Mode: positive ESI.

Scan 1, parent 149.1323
Mz:79.0544 | ab:6.6 | ion:C6H7+ (loss of C5H10)
Mz:91.0543 | ab:9.2 | ion:C7H7+ (loss of C4H10)
Mz:93.0700 | ab:13.3 | ion:C7H9+ (loss of C4H8)
Mz:103.0546 | ab:6.3
Mz:105.0700 | ab:25.5 | ion:C8H9+ (loss of C3H8)
Mz:107.0856 | ab:30.6 | ion:C8H11+ (loss of C3H6)
Mz:119.0855 | ab:9.4 | ion:C9H11+ (loss of C2H6)
Mz:121.0283 | ab:4.2
Mz:121.1010 | ab:100.0 | ion:C9H13+ (loss of C2H4)
Mz:123.0804 | ab:5.9
Mz:131.0488 | ab:6.9
Mz:149.1320 | ab:23.0 | ion:precursor
Interpretation: Ion formula C11H17+; adduct and structure open. CE 27.5.

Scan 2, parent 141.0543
Mz:68.9975 | ab:9.7 | ion:C3HO2+ (loss of C4H8O)
Mz:98.0362 | ab:6.3
Mz:111.0077 | ab:87.3 | ion:C5H3O3+ (loss of C2H6)
Mz:126.0309 | ab:61.4 | ion:C6H6O3+•
Mz:141.0542 | ab:100.0 | ion:precursor
Interpretation: C7H9O3+; most likely C7H8O3 as [M+H]+. No structure assigned. CE 27.5.

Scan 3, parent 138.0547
Mz:56.9655 | ab:2.1
Mz:78.0340 | ab:1.5 | ion:C5H4N+ (loss of C2H4O2)
Mz:79.0420 | ab:0.5
Mz:96.0445 | ab:10.6 | ion:C5H6NO+ (loss of C2H2O)
Mz:108.0445 | ab:3.1 | ion:C6H6NO+ (loss of CH2O)
Mz:124.0391 | ab:2.6 | ion:C6H6NO2+ (loss of CH2)
Mz:138.0545 | ab:100.0 | ion:precursor
Interpretation: Ion formula C7H8NO2+; adduct and structure open. CE 27.5.

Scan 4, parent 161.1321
Mz:55.0550 | ab:6.9 | ion:C4H7+ (loss of C8H10)
Mz:91.0544 | ab:7.4 | ion:C7H7+ (loss of C5H10)
Mz:105.0700 | ab:11.2 | ion:C8H9+ (loss of C4H8)
Mz:119.0854 | ab:100.0 | ion:C9H11+ (loss of C3H6)
Mz:133.1007 | ab:10.8 | ion:C10H13+ (loss of C2H4)
Mz:161.1320 | ab:11.4 | ion:precursor
Interpretation: Ion formula C12H17+; adduct and structure open. CE 27.5.

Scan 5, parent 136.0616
Mz:56.9654 | ab:1.2
Mz:94.0401 | ab:1.8 | ion:C4H4N3+ (loss of CH2N2)
Mz:119.0351 | ab:5.8 | ion:C5H3N4+ (loss of NH3)
Mz:136.0614 | ab:100.0 | ion:precursor
Interpretation: Ion formula C5H6N5+; adduct and structure open. CE 27.5.

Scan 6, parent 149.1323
Mz:55.0550 | ab:18.7 | ion:C4H7+ (loss of C7H10)
Mz:65.0390 | ab:6.8 | ion:C5H5+ (loss of C6H12)
Mz:67.0547 | ab:5.7 | ion:C5H7+ (loss of C6H10)
Mz:69.0704 | ab:30.5 | ion:C5H9+ (loss of C6H8)
Mz:79.0547 | ab:25.5 | ion:C6H7+ (loss of C5H10)
Mz:81.0703 | ab:20.9 | ion:C6H9+ (loss of C5H8)
Mz:91.0544 | ab:31.9 | ion:C7H7+ (loss of C4H10)
Mz:93.0701 | ab:92.3 | ion:C7H9+ (loss of C4H8)
Mz:95.0492 | ab:9.4
Mz:95.0859 | ab:7.2 | ion:C7H11+ (loss of C4H6)
Mz:103.0544 | ab:4.8
Mz:105.0699 | ab:21.3 | ion:C8H9+ (loss of C3H8)
Mz:107.0856 | ab:100.0 | ion:C8H11+ (loss of C3H6)
Mz:119.0853 | ab:5.8 | ion:C9H11+ (loss of C2H6)
Mz:121.0281 | ab:14.4
Mz:121.1010 | ab:48.7 | ion:C9H13+ (loss of C2H4)
Mz:149.1321 | ab:67.4 | ion:precursor
Interpretation: Ion formula C11H17+; adduct and structure open. CE 27.5.

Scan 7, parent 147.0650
Mz:55.0186 | ab:9.0 | ion:C3H3O+ (loss of C3H8O3)
Mz:55.0550 | ab:16.5 | ion:C4H7+ (loss of C2H4O4)
Mz:57.0342 | ab:18.1 | ion:C3H5O+ (loss of C3H6O3)
Mz:61.0290 | ab:10.8 | ion:C2H5O2+ (loss of C4H6O2)
Mz:69.0340 | ab:100.0 | ion:C4H5O+ (loss of C2H6O3)
Mz:71.0496 | ab:11.4 | ion:C4H7O+ (loss of C2H4O3)
Mz:73.0290 | ab:6.5 | ion:C3H5O2+ (loss of C3H6O2)
Mz:81.0339 | ab:9.7 | ion:C5H5O+ (loss of CH6O3)
Mz:83.0495 | ab:30.7 | ion:C5H7O+ (loss of CH2O2 + H2O)
Mz:84.0447 | ab:29.0
Mz:85.0288 | ab:32.2 | ion:C4H5O2+ (loss of C2H6O2)
Mz:87.0444 | ab:10.6 | ion:C4H7O2+ (loss of C2H4O2)
Mz:91.0545 | ab:9.0
Mz:99.0442 | ab:8.3 | ion:C5H7O2+ (loss of CH4O2)
Mz:111.0441 | ab:14.8 | ion:C6H7O2+ (loss of 2 H2O)
Mz:119.0489 | ab:9.0
Mz:129.0543 | ab:5.6 | ion:C6H9O3+ (loss of H2O)
Mz:130.0495 | ab:9.8
Interpretation: Ion formula C6H11O4+; adduct and structure open. CE 27.5.
Possible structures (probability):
0.21 Arabino-2-deoxyhexose, OCC1OC(O)CC(O)C1O as [M+H-H2O]+
0.19 Isosorbide, OC1COC2C(O)COC12 as [M+H]+
0.13 2-[(1R)-1,2-dihydroxyethyl]oxolane-3,4-diol, OCC(O)C1OCC(O)C1O as [M+H-H2O]+
0.10 1,5-anhydro-glucitol, OCC1OCC(O)C(O)C1O as [M+H-H2O]+
0.03 2-deoxyglucose, O=CCC(O)C(O)C(O)CO as [M+H-H2O]+
0.34 something else

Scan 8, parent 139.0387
Mz:53.0393 | ab:9.3 | ion:C4H5+ (loss of C3H2O3)
Mz:56.9655 | ab:11.1
Mz:65.0392 | ab:8.3 | ion:C5H5+ (loss of C2H2O3)
Mz:93.0336 | ab:4.9 | ion:C6H5O+ (loss of CH2O2)
Mz:95.0493 | ab:100.0 | ion:C6H7O+ (loss of CO2)
Mz:98.9755 | ab:8.6
Mz:111.0440 | ab:18.8 | ion:C6H7O2+ (loss of CO)
Mz:116.9856 | ab:7.6
Mz:121.0282 | ab:59.0 | ion:C7H5O2+ (loss of H2O)
Mz:139.0385 | ab:28.2 | ion:precursor
Interpretation: C7H7O3+; most likely C7H6O3 as [M+H]+. No structure assigned. CE 27.5.
Possible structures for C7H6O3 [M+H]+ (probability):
0.11 O=C1C=CC(=C(O)O)C=C1 (in silico)
0.05 5-ethenylfuran-3-carboxylic acid, C=Cc1cc(C(=O)O)co1
0.04 3-oxocyclohexa-1,5-diene-1-carboxylic acid, O=C1C=C(C(=O)O)C=CC1 (in silico)
0.80 something else

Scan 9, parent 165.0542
Mz:91.0544 | ab:33.4 | ion:C7H7+ (loss of C2H2O3)
Mz:119.0490 | ab:64.6 | ion:C8H7O+ (loss of CH2O2)
Mz:147.0436 | ab:100.0 | ion:C9H7O2+ (loss of H2O)
Interpretation: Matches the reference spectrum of p-coumaric acid. Formula C9H8O3, ion [M+H]+, structure O=C(O)C=Cc1ccc(O)cc1. The isomer 3-hydroxycinnamic acid (O=C(O)C=Cc1cccc(O)c1) fits about as well. CE 27.5.

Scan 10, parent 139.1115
Mz:55.0549 | ab:16.4 | ion:C4H7+ (loss of C5H8O)
Mz:56.9655 | ab:63.9
Mz:59.0499 | ab:52.3 | ion:C3H7O+ (loss of C6H8)
Mz:65.0391 | ab:14.1 | ion:C5H5+ (loss of C4H10O)
Mz:67.0548 | ab:17.3 | ion:C5H7+ (loss of C4H8O)
Mz:69.0704 | ab:20.9 | ion:C5H9+ (loss of C4H6O)
Mz:79.0546 | ab:18.2 | ion:C6H7+ (loss of C3H8O)
Mz:81.0703 | ab:33.2 | ion:C6H9+ (loss of C3H6O)
Mz:93.0701 | ab:33.7 | ion:C7H9+ (loss of C2H6O)
Mz:95.0857 | ab:84.2 | ion:C7H11+ (loss of C2H4O)
Mz:97.0649 | ab:21.0 | ion:C6H9O+ (loss of C3H6)
Mz:98.9755 | ab:11.7
Mz:105.0699 | ab:15.4 | ion:C8H9+ (loss of CH6O)
Mz:111.0440 | ab:21.7
Mz:116.9857 | ab:15.0
Mz:121.1010 | ab:100.0 | ion:C9H13+ (loss of H2O)
Mz:134.9959 | ab:13.6
Mz:139.1114 | ab:85.1 | ion:precursor
Interpretation: C9H15O+; most likely C9H14O as [M+H]+. No structure assigned. CE 27.5.

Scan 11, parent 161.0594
Mz:55.0185 | ab:7.0 | ion:C3H3O+ (loss of C7H6O)
Mz:79.0546 | ab:24.5 | ion:C6H7+ (loss of C4H2O2)
Mz:90.0467 | ab:6.1
Mz:91.0545 | ab:4.1 | ion:C7H7+ (loss of C3H2O2)
Mz:95.0493 | ab:4.3 | ion:C6H7O+ (loss of C4H2O)
Mz:103.0543 | ab:29.5 | ion:C8H7+ (loss of C2H2O2)
Mz:105.0700 | ab:100.0 | ion:C8H9+ (loss of C2O2)
Mz:115.0542 | ab:28.4 | ion:C9H7+ (loss of CH2O2)
Mz:118.0412 | ab:24.5 | ion:C8H6O+•
Mz:131.0489 | ab:5.3 | ion:C9H7O+ (loss of CH2O)
Mz:133.0645 | ab:51.3 | ion:C9H9O+ (loss of CO)
Mz:143.0603 | ab:4.6
Mz:161.0590 | ab:13.8 | ion:precursor
Interpretation: Ion formula C10H9O2+; adduct and structure open. CE 27.5.

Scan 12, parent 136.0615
Mz:56.9655 | ab:0.8
Mz:59.0498 | ab:1.0
Mz:92.0922 | ab:0.7
Mz:94.0402 | ab:2.0 | ion:C4H4N3+ (loss of CH2N2)
Mz:117.9885 | ab:0.6
Mz:119.0350 | ab:5.9 | ion:C5H3N4+ (loss of NH3)
Mz:136.0614 | ab:100.0 | ion:precursor
Interpretation: Ion formula C5H6N5+; adduct and structure open. CE 27.5.

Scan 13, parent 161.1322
Mz:81.0703 | ab:4.7 | ion:C6H9+ (loss of C6H8)
Mz:91.0544 | ab:10.4 | ion:C7H7+ (loss of C5H10)
Mz:105.0335 | ab:4.4
Mz:105.0700 | ab:35.2 | ion:C8H9+ (loss of C4H8)
Mz:119.0854 | ab:100.0 | ion:C9H11+ (loss of C3H6)
Mz:133.0646 | ab:4.8
Mz:133.1010 | ab:9.1 | ion:C10H13+ (loss of C2H4)
Mz:161.1321 | ab:16.4 | ion:precursor
Interpretation: Ion formula C12H17+; adduct and structure open. CE 27.5.

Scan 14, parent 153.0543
Mz:95.0493 | ab:7.5 | ion:C6H7O+ (loss of C2H2O2)
Mz:107.0492 | ab:100.0 | ion:C7H7O+ (loss of CH2O2)
Mz:135.0437 | ab:33.3 | ion:C8H7O2+ (loss of H2O)
Interpretation: C8H9O3+; most likely C8H8O3 as [M+H]+. No structure assigned. CE 27.5.

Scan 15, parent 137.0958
Mz:55.0549 | ab:4.0 | ion:C4H7+ (loss of C5H6O)
Mz:57.0704 | ab:5.3 | ion:C4H9+ (loss of C5H4O)
Mz:67.0548 | ab:26.8 | ion:C5H7+ (loss of C4H6O)
Mz:69.0704 | ab:7.3 | ion:C5H9+ (loss of C4H4O)
Mz:79.0544 | ab:6.9 | ion:C6H7+ (loss of C3H6O)
Mz:81.0702 | ab:57.9 | ion:C6H9+ (loss of C3H4O)
Mz:91.0543 | ab:5.3 | ion:C7H7+ (loss of C2H6O)
Mz:93.0699 | ab:5.5 | ion:C7H9+ (loss of C2H4O)
Mz:95.0856 | ab:79.9 | ion:C7H11+ (loss of C2H2O)
Mz:107.0493 | ab:7.6 | ion:C7H7O+ (loss of C2H6)
Mz:109.1011 | ab:26.3 | ion:C8H13+ (loss of CO)
Mz:119.0852 | ab:9.4 | ion:C9H11+ (loss of H2O)
Mz:121.0646 | ab:5.5 | ion:C8H9O+ (loss of CH4)
Mz:122.0723 | ab:52.6 | ion:C8H10O+•
Mz:137.0957 | ab:100.0 | ion:precursor
Interpretation: Ion formula C9H13O+; adduct and structure open. CE 27.5.

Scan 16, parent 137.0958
Mz:67.0548 | ab:12.8 | ion:C5H7+ (loss of C4H6O)
Mz:79.0545 | ab:3.3 | ion:C6H7+ (loss of C3H6O)
Mz:81.0703 | ab:13.4 | ion:C6H9+ (loss of C3H4O)
Mz:91.0545 | ab:4.9 | ion:C7H7+ (loss of C2H6O)
Mz:93.0699 | ab:3.0 | ion:C7H9+ (loss of C2H4O)
Mz:95.0858 | ab:10.8 | ion:C7H11+ (loss of C2H2O)
Mz:107.0492 | ab:8.8 | ion:C7H7O+ (loss of C2H6)
Mz:109.1012 | ab:25.2 | ion:C8H13+ (loss of CO)
Mz:119.0855 | ab:8.8 | ion:C9H11+ (loss of H2O)
Mz:121.0644 | ab:5.8 | ion:C8H9O+ (loss of CH4)
Mz:122.0724 | ab:53.0 | ion:C8H10O+•
Mz:135.0802 | ab:3.1
Mz:137.0957 | ab:100.0 | ion:precursor
Interpretation: Ion formula C9H13O+; adduct and structure open. CE 27.5.

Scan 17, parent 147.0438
Mz:65.0392 | ab:6.8 | ion:C5H5+ (loss of C4H2O2)
Mz:91.0544 | ab:85.5 | ion:C7H7+ (loss of C2O2)
Mz:119.0489 | ab:100.0 | ion:C8H7O+ (loss of CO)
Mz:147.0436 | ab:67.4 | ion:precursor
Interpretation: Ion formula C9H7O2+; adduct and structure open. CE 27.5.

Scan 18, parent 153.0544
Mz:79.0546 | ab:5.3 | ion:C6H7+ (loss of C2H2O3)
Mz:95.0493 | ab:7.6 | ion:C6H7O+ (loss of C2H2O2)
Mz:107.0492 | ab:100.0 | ion:C7H7O+ (loss of CH2O2)
Mz:116.9856 | ab:5.1
Mz:134.9961 | ab:4.1
Mz:135.0437 | ab:30.3 | ion:C8H7O2+ (loss of H2O)
Mz:148.9732 | ab:4.0
Interpretation: C8H9O3+; most likely C8H8O3 as [M+H]+. No structure assigned. CE 27.5.

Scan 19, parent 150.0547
Mz:53.0393 | ab:6.6 | ion:C4H5+ (loss of C4H3NO2)
Mz:65.0391 | ab:3.3 | ion:C5H5+ (loss of C3H3NO2)
Mz:67.0548 | ab:28.0 | ion:C5H7+ (loss of C3HNO2)
Mz:79.0544 | ab:2.6 | ion:C6H7+ (loss of C2HNO2)
Mz:94.0653 | ab:61.2 | ion:C6H8N+ (loss of C2O2)
Mz:106.0652 | ab:15.7 | ion:C7H8N+ (loss of CO2)
Mz:122.0598 | ab:32.8 | ion:C7H8NO+ (loss of CO)
Mz:150.0546 | ab:100.0 | ion:precursor
Interpretation: Neutral formula C8H9NO3 ([M+H-H2O]+); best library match Pyridoxal, SMILES C(O)c1cnc(C)c(O)c1C=O. Isomers are not excluded. CE 27.5.

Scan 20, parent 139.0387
Mz:53.0393 | ab:7.2 | ion:C4H5+ (loss of C3H2O3)
Mz:56.9655 | ab:14.8
Mz:65.0391 | ab:7.5 | ion:C5H5+ (loss of C2H2O3)
Mz:93.0334 | ab:5.1 | ion:C6H5O+ (loss of CH2O2)
Mz:95.0493 | ab:100.0 | ion:C6H7O+ (loss of CO2)
Mz:98.9755 | ab:9.2
Mz:105.0449 | ab:4.4
Mz:111.0441 | ab:12.1 | ion:C6H7O2+ (loss of CO)
Mz:116.9857 | ab:9.6
Mz:121.0283 | ab:52.4 | ion:C7H5O2+ (loss of H2O)
Mz:134.9962 | ab:6.4
Mz:139.0386 | ab:24.0 | ion:precursor
Interpretation: C7H7O3+; most likely C7H6O3 as [M+H]+. No structure assigned. CE 27.5.
Possible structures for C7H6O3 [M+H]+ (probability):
0.11 O=C1C=CC(=C(O)O)C=C1 (in silico)
0.05 5-ethenylfuran-3-carboxylic acid, C=Cc1cc(C(=O)O)co1
0.04 3-oxocyclohexa-1,5-diene-1-carboxylic acid, O=C1C=C(C(=O)O)C=CC1 (in silico)
0.80 something else

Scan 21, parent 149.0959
Mz:65.0390 | ab:5.0 | ion:C5H5+ (loss of C5H8O)
Mz:69.0340 | ab:1.5 | ion:C4H5O+ (loss of C6H8)
Mz:79.0546 | ab:11.0 | ion:C6H7+ (loss of C4H6O)
Mz:91.0544 | ab:15.0 | ion:C7H7+ (loss of C3H6O)
Mz:93.0701 | ab:30.1 | ion:C7H9+ (loss of C3H4O)
Mz:95.0494 | ab:5.2 | ion:C6H7O+ (loss of C4H6)
Mz:103.0543 | ab:4.1 | ion:C8H7+ (loss of C2H6O)
Mz:105.0701 | ab:18.3 | ion:C8H9+ (loss of C2H4O)
Mz:107.0491 | ab:1.5 | ion:C7H7O+ (loss of C3H6)
Mz:107.0857 | ab:7.2 | ion:C8H11+ (loss of C2H2O)
Mz:116.0621 | ab:1.5
Mz:119.0854 | ab:1.9 | ion:C9H11+ (loss of CH2O)
Mz:121.0283 | ab:6.8
Mz:121.0648 | ab:9.7 | ion:C8H9O+ (loss of C2H4)
Mz:121.1010 | ab:22.8 | ion:C9H13+ (loss of CO)
Mz:123.0803 | ab:3.2 | ion:C8H11O+ (loss of C2H2)
Mz:131.0854 | ab:4.4 | ion:C10H11+ (loss of H2O)
Mz:149.0957 | ab:100.0 | ion:precursor
Interpretation: Ion formula C10H13O+; adduct and structure open. CE 27.5.

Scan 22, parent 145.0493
Mz:53.0393 | ab:9.9 | ion:C4H5+ (loss of C2H4O4)
Mz:55.0186 | ab:13.9 | ion:C3H3O+ (loss of C3H6O3)
Mz:55.0548 | ab:5.0 | ion:C4H7+ (loss of C2H2O4)
Mz:56.9655 | ab:28.2
Mz:57.0342 | ab:19.4 | ion:C3H5O+ (loss of C3H4O3)
Mz:61.0291 | ab:19.2 | ion:C2H5O2+ (loss of C4H4O2)
Mz:69.0340 | ab:42.0 | ion:C4H5O+ (loss of C2H4O3)
Mz:71.0497 | ab:10.6 | ion:C4H7O+ (loss of C2H2O3)
Mz:72.0812 | ab:5.2
Mz:81.0339 | ab:19.4 | ion:C5H5O+ (loss of CH2O2 + H2O)
Mz:83.0859 | ab:8.5
Mz:85.0288 | ab:100.0 | ion:C4H5O2+ (loss of C2H4O2)
Mz:97.0286 | ab:31.6 | ion:C5H5O2+ (loss of CH4O2)
Mz:99.0442 | ab:21.5 | ion:C5H7O2+ (loss of CH2O2)
Mz:109.0283 | ab:9.6 | ion:C6H5O2+ (loss of 2 H2O)
Mz:121.9660 | ab:6.9
Mz:127.0386 | ab:11.0 | ion:C6H7O3+ (loss of H2O)
Mz:145.0496 | ab:8.5 | ion:precursor
Interpretation: Ion formula C6H9O4+; adduct and structure open. CE 27.5.

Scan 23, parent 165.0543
Mz:57.0341 | ab:5.0
Mz:69.0340 | ab:14.5
Mz:83.0495 | ab:4.9
Mz:85.0288 | ab:5.4
Mz:91.0544 | ab:34.2 | ion:C7H7+ (loss of C2H2O3)
Mz:101.0084 | ab:4.5
Mz:119.0188 | ab:29.9
Mz:119.0490 | ab:64.6 | ion:C8H7O+ (loss of CH2O2)
Mz:137.0291 | ab:11.2
Mz:142.0346 | ab:15.2
Mz:147.0436 | ab:100.0 | ion:C9H7O2+ (loss of H2O)
Mz:160.0450 | ab:6.5
Interpretation: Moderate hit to p-coumaric acid, Oc1ccc(C=CC(=O)O)cc1; C9H8O3 as [M+H]+. The formula is firmer than the structure. The spectrum does not separate it from 3-hydroxycinnamic acid (O=C(O)C=Cc1cccc(O)c1). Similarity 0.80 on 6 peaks. CE 27.5.

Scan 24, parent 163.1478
Mz:55.0549 | ab:13.1 | ion:C4H7+ (loss of C8H12)
Mz:57.0706 | ab:13.6 | ion:C4H9+ (loss of C8H10)
Mz:69.0704 | ab:62.2 | ion:C5H9+ (loss of C7H10)
Mz:79.0545 | ab:20.6 | ion:C6H7+ (loss of C6H12)
Mz:81.0701 | ab:10.8 | ion:C6H9+ (loss of C6H10)
Mz:85.0287 | ab:13.1
Mz:89.0388 | ab:18.8
Mz:91.0542 | ab:19.6 | ion:C7H7+ (loss of C5H12)
Mz:93.0701 | ab:35.1 | ion:C7H9+ (loss of C5H10)
Mz:105.0700 | ab:19.0 | ion:C8H9+ (loss of C4H10)
Mz:107.0857 | ab:100.0 | ion:C8H11+ (loss of C4H8)
Mz:117.0333 | ab:27.5
Mz:119.0855 | ab:12.0 | ion:C9H11+ (loss of C3H8)
Mz:121.1011 | ab:56.6 | ion:C9H13+ (loss of C3H6)
Mz:135.0436 | ab:30.3
Mz:135.1164 | ab:23.9 | ion:C10H15+ (loss of C2H4)
Mz:145.0277 | ab:8.5
Mz:163.1476 | ab:48.6 | ion:precursor
Interpretation: Ion formula C12H19+; adduct and structure open. CE 27.5.

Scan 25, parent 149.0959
Mz:65.0391 | ab:3.6 | ion:C5H5+ (loss of C5H8O)
Mz:69.0339 | ab:3.7 | ion:C4H5O+ (loss of C6H8)
Mz:79.0545 | ab:9.0 | ion:C6H7+ (loss of C4H6O)
Mz:91.0544 | ab:33.6 | ion:C7H7+ (loss of C3H6O)
Mz:93.0701 | ab:21.8 | ion:C7H9+ (loss of C3H4O)
Mz:95.0492 | ab:4.0 | ion:C6H7O+ (loss of C4H6)
Mz:103.0542 | ab:5.7 | ion:C8H7+ (loss of C2H6O)
Mz:105.0700 | ab:21.8 | ion:C8H9+ (loss of C2H4O)
Mz:107.0856 | ab:5.0 | ion:C8H11+ (loss of C2H2O)
Mz:109.0648 | ab:3.8 | ion:C7H9O+ (loss of C3H4)
Mz:115.0540 | ab:4.1 | ion:C9H7+ (loss of CH6O)
Mz:116.0620 | ab:13.0 | ion:C9H8+•
Mz:119.0854 | ab:4.2 | ion:C9H11+ (loss of CH2O)
Mz:121.0646 | ab:14.0 | ion:C8H9O+ (loss of C2H4)
Mz:121.1009 | ab:31.1 | ion:C9H13+ (loss of CO)
Mz:129.0691 | ab:5.1
Mz:131.0852 | ab:18.6 | ion:C10H11+ (loss of H2O)
Mz:149.0957 | ab:100.0 | ion:precursor
Interpretation: Ion formula C10H13O+; adduct and structure open. CE 27.5.

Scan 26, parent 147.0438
Mz:65.0392 | ab:7.1 | ion:C5H5+ (loss of C4H2O2)
Mz:69.0706 | ab:7.1
Mz:91.0545 | ab:93.6 | ion:C7H7+ (loss of C2O2)
Mz:119.0490 | ab:100.0 | ion:C8H7O+ (loss of CO)
Mz:147.0436 | ab:66.5 | ion:precursor
Interpretation: Ion formula C9H7O2+; adduct and structure open. CE 27.5.

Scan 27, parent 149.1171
Mz:59.0498 | ab:56.0 | ion:C3H7O+ (loss of C4H10O2)
Mz:65.0392 | ab:11.6 | ion:C5H5+ (loss of C2H12O3)
Mz:73.0653 | ab:100.0 | ion:C4H9O+ (loss of C3H8O2)
Mz:91.0545 | ab:5.7
Mz:93.0702 | ab:5.5
Mz:103.0544 | ab:21.4
Mz:121.0283 | ab:17.4
Mz:121.0646 | ab:8.6
Mz:121.1006 | ab:4.6
Mz:131.0489 | ab:30.6
Interpretation: C7H17O3+; most likely C7H16O3 as [M+H]+. No structure assigned. CE 27.5.

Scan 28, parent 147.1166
Mz:55.0551 | ab:11.5 | ion:C4H7+ (loss of C7H8)
Mz:69.0341 | ab:12.4
Mz:79.0547 | ab:4.4 | ion:C6H7+ (loss of C5H8)
Mz:91.0545 | ab:24.6 | ion:C7H7+ (loss of C4H8)
Mz:105.0700 | ab:84.4 | ion:C8H9+ (loss of C3H6)
Mz:119.0489 | ab:7.5
Mz:119.0855 | ab:59.2 | ion:C9H11+ (loss of C2H4)
Mz:145.1010 | ab:6.7
Mz:147.1165 | ab:100.0 | ion:precursor
Interpretation: Ion formula C11H15+; adduct and structure open. CE 27.5.

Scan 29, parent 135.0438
Mz:53.0393 | ab:3.3
Mz:79.0546 | ab:20.9 | ion:C6H7+ (loss of C2O2)
Mz:89.0388 | ab:75.8 | ion:C7H5+ (loss of CH2O2)
Mz:91.0546 | ab:6.6 | ion:C7H7+ (loss of CO2)
Mz:93.0703 | ab:11.5
Mz:95.0490 | ab:11.3
Mz:107.0491 | ab:32.7 | ion:C7H7O+ (loss of CO)
Mz:107.0856 | ab:19.3
Mz:117.0334 | ab:40.1 | ion:C8H5O+ (loss of H2O)
Mz:135.0437 | ab:100.0 | ion:precursor
Interpretation: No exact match. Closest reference: Tropic acid, O=C(O)C(CO)c1ccccc1 ([M+H-H2O]+ 149.0597), shifted by -14.0157 (-CH2). That gives C8H7O2+. The scaffold is a hypothesis. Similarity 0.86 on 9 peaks. CE 27.5.

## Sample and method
Species named by the depositors: Nerium oleander
Instrument: Q Exactive
Title: Reference metabolome of Nerium oleander, several tissues, redundant spectra removed
